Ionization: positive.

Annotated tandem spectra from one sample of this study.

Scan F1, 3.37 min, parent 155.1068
> 30 %: 155.106 [C9H15O2+ (precursor)]; 95.085 [C7H11+ (C2H4O2 lost)]; 109.101 [C8H13+ (CH2O2 lost)]; 137.097 [C9H13O+ (H2O lost)]
5–30 %: 85.028 [C4H5O2+ (C5H10 lost)]; 119.085 [C9H11+ (2 H2O lost)]; 99.081 [C6H11O+ (C3H4O lost)]; 127.110; 99.045; 113.059 [C6H9O2+ (C3H6 lost)]; 101.059 [C5H9O2+ (C4H6 lost)]; 93.070 [C7H9+ (C2H6O2 lost)]
≤ 5 %: 96.088; 122.048
-> Composition C9H15O2+; not identified further. Estimated probability 1.00.

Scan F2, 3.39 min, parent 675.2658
> 30 %: 151.039 [C8H7O3+]; 313.092 [C14H17O8+]
5–30 %: 181.051; 137.060 [C8H9O2+]; 182.053; 169.047; 327.154; 295.085; 151.075 [C9H11O2+]
≤ 5 %: 314.093; 343.108; 221.116; 169.075; 436.188
-> C34H43O14+; most likely C34H42O14 as [M+H]+. No structure assigned. Estimated probability 0.94.
Possible structures for C34H42O14 [M+H]+ (probability): 0.44 COc1cc(CC(CO)C(CO)Cc2ccc(OC3OC(COC(=O)c4ccc(O)c(OC)c4)C(O)C(O)C3O)c(OC)c2)ccc1O | 0.56 none of these

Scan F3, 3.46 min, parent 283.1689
> 30 %: 107.050 [C7H7O+]
5–30 %: 265.135; 281.157; 133.064 [C9H9O+]; 147.078; 212.078; 175.115; 146.103; 183.083; 252.131; 265.179; 201.086; 249.129; 93.070 [C7H9+]
-> Composition C19H23O2+; not identified further. Estimated probability 0.96.

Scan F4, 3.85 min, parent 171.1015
> 30 %: 171.101 [C9H15O3+ (precursor)]
5–30 %: 101.023 [C4H5O3+ (C5H10 lost)]; 111.044 [C6H7O2+ (C3H8O lost)]; 99.044 [C5H7O2+ (C4H8O lost)]; 107.087; 125.096 [C8H13O+ (CH2O2 lost)]; 85.064 [C5H9O+ (C4H6O2 lost)]; 79.054 [C6H7+ (C3H8O3 lost)]; 111.079; 83.051; 115.038; 153.090 [C9H13O2+ (H2O lost)]; 93.068; 135.080 [C9H11O+ (2 H2O lost)]
-> C9H15O3+; most likely C9H14O3 as [M+H]+. No structure assigned. Estimated probability 0.93.

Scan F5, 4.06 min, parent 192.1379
> 30 %: 192.139 [C12H18NO+ (precursor)]; 119.049 [C8H7O+ (C4H11N lost)]
5–30 %: 100.078; 181.095; 171.037; 185.105
-> Composition C12H18NO+; not identified further. Estimated probability 1.00.

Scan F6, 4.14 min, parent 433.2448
> 30 %: 245.138 [C12H21O5+]; 227.126 [C12H19O4+]; 415.234; 189.112 [C9H17O4+]
5–30 %: 397.224; 125.094; 416.235; 246.138; 171.102 [C9H15O3+]; 431.243; 227.099
≤ 5 %: 145.100; 153.092; 235.148
-> Best ion formula, uncertain: C21H37O9+.

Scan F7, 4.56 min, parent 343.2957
> 30 %: 240.231 [C15H30NO+]
5–30 %: 241.236; 343.297 [C19H39N2O3+ (precursor)]; 341.270; 242.244; 289.177; 225.121
≤ 5 %: 95.083; 175.074; 192.195; 238.974; 261.142; 331.202; 206.171
-> Composition C19H39N2O3+; not identified further. Estimated probability 0.96.

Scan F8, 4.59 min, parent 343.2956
> 30 %: 240.232 [C15H30NO+]
5–30 %: 241.238; 309.206; 307.193; 183.177; 149.095; 341.280; 343.295 [C19H39N2O3+ (precursor)]; 341.166; 283.175; 204.138; 157.107; 221.232; 241.122
-> Composition C19H39N2O3+; not identified further. Estimated probability 0.98.

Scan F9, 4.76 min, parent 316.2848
> 30 %: 280.263 [C18H34NO+ (2 H2O lost)]
5–30 %: 278.246; 298.273 [C18H36NO2+ (H2O lost)]; 251.263; 281.271; 250.257; 299.258 [C18H35O3+ (NH3 lost)]; 316.284 [C18H38NO3+ (precursor)]; 155.109; 279.229; 297.217; 256.830; 299.219; 177.167
-> Composition C18H38NO3+; not identified further. Estimated probability 0.99.
Possible structures (probability): 0.26 FA 18:1+1O, CCCCCCCCC1OC1CCCCCCCC(=O)O as [M+NH4]+ | 0.03 CCCCCCCCCCCCCC(O)CC(=O)NCCO as [M+H]+ (in silico) | 0.71 none of these

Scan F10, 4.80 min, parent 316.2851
> 30 %: 280.262 [C18H34NO+ (2 H2O lost)]; 298.274 [C18H36NO2+ (H2O lost)]
5–30 %: 250.250; 281.277; 278.246; 81.070 [C6H9+]; 261.256; 243.096; 262.250; 305.147; 147.117 [C11H15+]; 214.211; 279.224; 280.197
-> Composition C18H38NO3+; not identified further. Estimated probability 0.93.
Possible structures for C18H37NO3 [M+H]+ (probability): 0.14 Prosopine, CC(O)CCCCCCCCCCC1CCC(O)C(CO)N1 | 0.86 none of these

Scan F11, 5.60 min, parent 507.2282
> 30 %: 238.122 [C16H16NO+ (piece *CC(Cc1ccccc1)NC(=O)c1ccccc1)]; 256.134 [C16H18NO2+]
5–30 %: 239.126; 224.107 [C15H14NO+ (piece *C(Cc1ccccc1)NC(=O)c1ccccc1)]; 252.103; 105.032 [C7H5O+ benzoyl]; 117.071
≤ 5 %: 257.140; 429.315; 505.309; 225.111
-> C32H30N2O4, seen as [M+H]+. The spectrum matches Asperphenamate, C(c1ccccc1)C(NC(=O)c1ccccc1)C(=O)OCC(Cc1ccccc1)NC(=O)c1ccccc1 (MSI level 2).

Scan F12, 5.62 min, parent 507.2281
> 30 %: 238.123 [C16H16NO+ (piece *CC(Cc1ccccc1)NC(=O)c1ccccc1)]; 256.134 [C16H18NO2+]
5–30 %: 224.107 [C15H14NO+ (piece *C(Cc1ccccc1)NC(=O)c1ccccc1)]; 239.125; 252.103; 105.033 [C7H5O+ benzoyl]; 257.136; 117.066 [C4H9N2O2+]
≤ 5 %: 505.311; 134.097
-> Putatively Asperphenamate (C32H30N2O4, [M+H]+): c1ccccc1C(=O)NC(Cc1ccccc1)C(=O)OCC(Cc1ccccc1)NC(=O)c1ccccc1

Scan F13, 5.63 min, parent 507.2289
> 30 %: 238.123 [C16H16NO+ (piece *CC(Cc1ccccc1)NC(=O)c1ccccc1)]; 256.131
5–30 %: 239.125; 105.032; 252.101 [C16H14NO2+]; 224.105; 257.136
≤ 5 %: 505.291; 117.069 [C9H9+]; 429.316; 106.036
-> [M+H]+, C32H30N2O4, O=C(NC(COC(=O)C(Cc1ccccc1)NC(=O)c1ccccc1)Cc1ccccc1)c1ccccc1, Asperphenamate [level 2]

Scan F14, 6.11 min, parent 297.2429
> 30 %: 279.232 [C18H31O2+ (H2O lost)]; 95.084
5–30 %: 81.070 [C6H9+]; 280.237; 169.122 [C10H17O2+]; 125.094; 121.102 [C9H13+]; 83.087; 123.117 [C9H15+]; 109.103; 261.221 [C18H29O+ (2 H2O lost)]; 251.238 [C17H31O+ (CH2O2 lost)]; 153.130; 297.239 [C18H33O3+ (precursor)]
-> Composition C18H33O3+; not identified further. Estimated probability 1.00.

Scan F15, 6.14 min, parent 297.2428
> 30 %: 279.232 [C18H31O2+ (H2O lost)]; 169.122 [C10H17O2+]
5–30 %: 95.085 [C7H11+]; 109.101 [C8H13+]; 280.236; 123.118; 81.069 [C6H9+]; 155.143 [C10H19O+]; 127.111 [C8H15O+]; 170.127; 153.127 [C10H17O+]; 135.115; 137.131; 251.235
-> Composition C18H33O3+; not identified further. Estimated probability 1.00.

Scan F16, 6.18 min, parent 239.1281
> 30 %: 221.118 [C13H17O3+ (H2O lost)]
5–30 %: 239.130 [C13H19O4+ (precursor)]; 175.075 [C11H11O2+ (C2H8O2 lost)]; 173.063; 137.061; 188.083; 179.069 [C10H11O3+ (C3H8O lost)]; 203.110; 196.149; 204.115; 222.122; 195.136; 89.059 [C4H9O2+]; 192.085
-> Composition C13H19O4+; not identified further. Estimated probability 0.99.

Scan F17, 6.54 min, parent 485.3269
> 30 %: 485.327 [C30H45O5+ (precursor)]
5–30 %: 439.319 [C29H43O3+ (CH2O2 lost)]; 411.325 [C28H43O2+ (C2H2O3 lost)]; 369.314 [C26H41O+]; 440.323; 193.121 [C12H17O2+]; 483.310
≤ 5 %: 412.325; 393.318; 255.203; 441.332; 467.315 [C30H43O4+ (H2O lost)]; 471.339; 469.326
-> Composition C30H45O5+; not identified further. Estimated probability 0.99.

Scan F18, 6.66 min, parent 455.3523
> 30 %: 455.352 [C30H47O3+ (precursor)]
5–30 %: 207.174 [C14H23O+]; 229.159 [C16H21O+]; 437.339 [C30H45O2+ (H2O lost)]; 233.151; 453.326; 189.165; 247.170 [C16H23O2+]; 215.143 [C15H19O+]; 439.351
≤ 5 %: 230.159; 231.178; 438.352; 208.173
-> Composition C30H47O3+; not identified further. Estimated probability 0.99.
Possible structures (probability): 0.13 CC1(C)CCC23CCC4(C)C(=CCC5C6(C)CCC(O)C(C)(C)C6CCC54C)C2C1OC3=O as [M+H]+ | 0.05 CC12CCC3(COC1O)C(O)CC1(C)C(=CCC4C5(C)CCC(O)C(C)(C)C5CCC41C)C3C2 as [M+H-H2O]+ | 0.82 none of these

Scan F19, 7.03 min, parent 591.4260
> 30 %: 411.362 [C29H47O+]; 412.366
5–30 %: 591.423 [C35H59O7+ (precursor)]; 429.374; 413.369
-> C35H59O7+; most likely C35H58O7 as [M+H]+. No structure assigned. Estimated probability 0.95.
Possible structures for C35H58O7 [M+H]+ (probability): 0.47 CCC(CCC(C)C1CCC2C3C(=O)C=C4CC(OC5OC(CO)C(O)C(O)C5O)CCC4(C)C3CCC12C)C(C)C | 0.53 none of these

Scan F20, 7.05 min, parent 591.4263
> 30 %: 411.362 [C29H47O+]; 412.366
5–30 %: 591.426 [C35H59O7+ (precursor)]; 429.374 [C29H49O2+]
≤ 5 %: 589.431; 413.370
-> C35H59O7+; most likely C35H58O7 as [M+H]+. No structure assigned. Estimated probability 0.95.
Possible structures for C35H58O7 [M+H]+ (probability): 0.47 CCC(CCC(C)C1CCC2C3C(=O)C=C4CC(OC5OC(CO)C(O)C(O)C5O)CCC4(C)C3CCC12C)C(C)C | 0.53 none of these

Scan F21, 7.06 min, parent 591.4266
> 30 %: 411.363 [C29H47O+]
5–30 %: 412.366; 589.428; 591.429 [C35H59O7+ (precursor)]; 429.373 [C29H49O2+]
≤ 5 %: 413.370
-> C35H59O7+; most likely C35H58O7 as [M+H]+. No structure assigned. Estimated probability 0.95.
Possible structures for C35H58O7 [M+H]+ (probability): 0.47 CCC(CCC(C)C1CCC2C3C(=O)C=C4CC(OC5OC(CO)C(O)C(O)C5O)CCC4(C)C3CCC12C)C(C)C | 0.53 none of these

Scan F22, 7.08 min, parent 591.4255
> 30 %: 411.362 [C29H47O+]; 412.366
5–30 %: 589.427; 591.425 [C35H59O7+ (precursor)]; 429.375; 413.368
-> C35H59O7+; most likely C35H58O7 as [M+H]+. No structure assigned. Estimated probability 0.95.
Possible structures for C35H58O7 [M+H]+ (probability): 0.47 CCC(CCC(C)C1CCC2C3C(=O)C=C4CC(OC5OC(CO)C(O)C(O)C5O)CCC4(C)C3CCC12C)C(C)C | 0.53 none of these
